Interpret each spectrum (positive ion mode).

Scan(Spectrum="F1", ChargeState="1+", PrecMz=717.4561, peaks={79.0550: (5, "C6H7+"), 81.0704: (10, "C6H9+"), 83.0861: (6, "C6H11+"), 91.0548: (5, "C7H7+"), 93.0704: (8, "C7H9+"), 95.0860: (11, "C7H11+"), 97.0655: (4, "C6H9O+"), 99.0811: (4, "C6H11O+"), 105.0702: (6, "C8H9+"), 107.0859: (39, "C8H11+"), 109.0651: (10, "C7H9O+"), 109.1016: (21, "C8H13+"), 119.0859: (6, "C9H11+"), 121.1014: (8, "C9H13+"), 123.0807: (17, "C8H11O+"), 125.0964: (56, "C8H13O+"), 133.1013: (7, "C10H13+"), 135.0804: (10, "C9H11O+"), 135.1170: (4, "C10H15+"), 137.0961: (6, "C9H13O+"), 147.1169: (4, "C11H15+"), 149.0962: (41, "C10H13O+"), 153.0911: (15, "C9H13O2+"), 159.1169: (5, "C12H15+"), 163.1115: (7, "C11H15O+"), 171.1018: (6, "C9H15O3+"), 195.0999: 4, 207.1384: (4, "C13H19O2+"), 247.1696: (12, "C16H23O2+"), 331.2263: 4, 335.2205: 5, 405.2252: 8, 545.3436: 13, 576.5108: 4, 639.4197: 5, 717.4545: (100, "precursor")})
Call: Ion formula C41H65O10+; adduct and structure open. Eluted at 13.4 min.

Scan(Spectrum="F2", ChargeState="1+", PrecMz=780.5522, peaks={86.0971: (25, "C5H12N+"), 125.0001: (14, "C2H6O4P+"), 146.9819: 7, 184.0734: (100, "C5H15NO4P+"), 185.0771: 13, 598.4921: 4})
Call: C44H79NO8P+; most likely C44H78NO8P as [M+H]+. No structure assigned. Eluted at 13.4 min.

Scan(Spectrum="F3", ChargeState="1+", PrecMz=319.2839, peaks={71.0863: (23, "C5H11+"), 85.1018: (16, "C6H13+"), 89.0603: 100, 107.0709: (7, "C4H11O3+"), 133.0862: 18, 151.0966: (33, "C6H15O4+"), 212.9752: 6})
Call: Level 2: Triethylene Glycol Monododecyl Ether | C18H38O4 | [M+H]+ | CCCCCCCCCCCCOCCOCCOCCO Chain, branch and double-bond positions are not determined. Eluted at 13.5 min.

Scan(Spectrum="F4", ChargeState="1+", PrecMz=540.5349, peaks={70.0658: (9, "C4H8N+"), 71.0862: (6, "C5H11+"), 83.0861: (2, "C6H11+"), 85.1017: (3, "C6H13+"), 88.0763: (18, "C4H10NO+"), 95.0859: (3, "C7H11+"), 102.0918: (15, "C5H12NO+"), 256.2634: (53, "C16H34NO+"), 274.2744: (4, "C16H36NO2+"), 283.2630: (20, "C18H35O2+"), 284.2947: (21, "C18H38NO+"), 311.2944: (47, "C20H39O2+"), 540.5352: (100, "precursor")})
Call: Ion formula C34H70NO3+; adduct and structure open. Eluted at 13.5 min.

Scan(Spectrum="F5", ChargeState="1+", PrecMz=742.5082, peaks={79.0548: (13, "C6H7+"), 81.0705: (39, "C6H9+"), 83.0861: (14, "C6H11+"), 93.0703: (26, "C7H9+"), 95.0860: (36, "C7H11+"), 97.1017: (14, "C7H13+"), 105.0703: (13, "C8H9+"), 107.0859: (81, "C8H11+"), 109.0653: (16, "C7H9O+"), 109.1016: (31, "C8H13+"), 111.0809: (11, "C7H11O+"), 119.0856: (14, "C9H11+"), 121.1015: (23, "C9H13+"), 123.0808: (33, "C8H11O+"), 125.0963: (100, "C8H13O+"), 131.0854: (11, "C10H11+"), 133.1014: (12, "C10H13+"), 135.0809: (12, "C9H11O+"), 135.1170: (13, "C10H15+"), 137.0962: (16, "C9H13O+"), 149.0963: (71, "C10H13O+"), 153.0910: (13, "C9H13O2+"), 159.1169: (20, "C12H15+"), 163.1116: (11, "C11H15O+"), 167.1067: (38, "C10H15O2+"), 177.1275: (14, "C12H17O+"), 223.1335: (11, "C13H19O3+"), 247.1689: (17, "C16H23O2+"), 265.1799: (23, "C16H25O3+"), 349.2395: 12, 449.3342: 19, 515.3344: 9, 601.5193: (51, "C39H69O4+"), 639.4265: (15, "C39H59O7+"), 657.4363: (53, "C39H61O8+ loss of CH11NO3"), 675.4460: (40, "C39H63O9+ loss of CH9NO2")})
Call: Nigericin, COC1CC(CC2CCC(C)C(C(C)C(=O)O)O2)OC2(OC(C)(C3CCC(C)(C4OC(C5OC(O)(CO)C(C)CC5C)CC4C)O3)CC2C)C1C or a close isomer (C40H68O11, [M+NH4]+). Eluted at 13.8 min.
Structure candidates for C40H68O11 [M+NH4]+, most likely first: Nigericin, COC1CC(CC2CCC(C)C(C(C)C(=O)O)O2)OC2(OC(C)(C3CCC(C)(C4OC(C5OC(O)(CO)C(C)CC5C)CC4C)O3)CC2C)C1C: 26%; Abierixin, COC1CC(CC(O)CCC(C)C=C(C)C(=O)O)OC2(OC(C)(C3CCC(C)(C4OC(C5OC(O)(CO)C(C)CC5C)CC4C)O3)CC2C)C1C: 12%; CC1CC(C)C(O)(CO)OC1C1CC(C)C(C2(C)CCC(C3(C)CC(C)C4(OC(CC5CCC(C)C(C(C)C(=O)O)O5)CC(CO)C4C)O3)O2)O1: 4%; other: 58%

Scan(Spectrum="F6", ChargeState="1+", PrecMz=354.3000, peaks={72.0451: (5, "C3H6NO+"), 83.0862: (12, "C6H11+"), 97.1017: (8, "C7H13+"), 100.0398: (33, "C4H6NO2+"), 254.2843: (10, "C17H36N+"), 336.2897: (100, "C21H38NO2+ loss of H2O"), 354.3006: (14, "precursor")})
Call: C21H40NO3+; most likely C21H39NO3 as [M+H]+. No structure assigned. Class: Fatty Acyls. Eluted at 13.9 min.
Structure candidates for C21H39NO3 [M+H]+, most likely first: CCCCCCCCC=CCCCCCCCNC(=O)CCC(=O)O (in silico): 20%; other: 80%

Scan(Spectrum="F7", ChargeState="1+", PrecMz=270.2791, peaks={71.0862: (22, "C5H11+"), 81.0704: (1, "C6H9+"), 95.0861: (1, "C7H11+"), 128.1073: (1, "C7H14NO+"), 158.1540: (30, "C9H20NO+"), 161.1322: 3, 179.1431: 2, 196.1697: 1, 243.1582: 2, 270.2791: (100, "precursor")})
Call: C17H36NO+; most likely C17H35NO as [M+H]+. No structure assigned. Eluted at 14.0 min.

Scan(Spectrum="F8", ChargeState="1+", PrecMz=313.2735, peaks={71.0862: (26, "C5H11+"), 81.0705: (14, "C6H9+"), 83.0862: (13, "C6H11+"), 85.1018: (21, "C6H13+"), 89.0603: 4, 93.0704: (1, "C7H9+"), 95.0860: (24, "C7H11+"), 97.0651: (1, "C6H9O+"), 97.1018: (7, "C7H13+"), 103.0759: (3, "C5H11O2+"), 109.1016: (12, "C8H13+"), 111.0807: (1, "C7H11O+"), 111.1173: (2, "C8H15+"), 121.1013: (1, "C9H13+"), 123.0415: 1, 123.1171: (5, "C9H15+"), 135.1169: (1, "C10H15+"), 137.1325: (3, "C10H17+"), 239.2370: (4, "C16H31O+ loss of C3H6O2"), 257.2475: (5, "C16H33O2+ loss of C3H4O"), 268.1553: 1, 313.2737: (100, "precursor")})
Call: Ion formula C19H37O3+; adduct and structure open. Class: Glycerolipids. Eluted at 14.1 min.

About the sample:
Organism or sample type: Streptomyces clavuligerus
Study design: Streptomyces clavuligerus wild type and strains overexpressing frr, rpsL or rpsL variants (K88E, L90K, R94G) were grown on solid media and extracted with methanol or ethyl acetate. Untargeted LC-MS/MS and molecular networking were used to find specialized metabolites, including ones from silent gene clusters.
Strain: ATCC 27064
Project: Streptomyces clavuligerus Lab
Repository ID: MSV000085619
